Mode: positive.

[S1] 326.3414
55.055:1 57.071:4[C4H9+] 58.066:1 60.045:1 69.071:1 71.086:3[C5H11+] 83.086:1 85.102:1 92.019:1 98.985:3 268.298:1 282.315:36[C19H40N+ (C2H4O lost)] 283.318:4 326.341:100[C21H44NO+ (precursor)]
Result: Ion formula C21H44NO+; adduct and structure open. RT = 668 s

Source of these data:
Species: Homo sapiens
Mass spectrometer: Q-Exactive MS
Study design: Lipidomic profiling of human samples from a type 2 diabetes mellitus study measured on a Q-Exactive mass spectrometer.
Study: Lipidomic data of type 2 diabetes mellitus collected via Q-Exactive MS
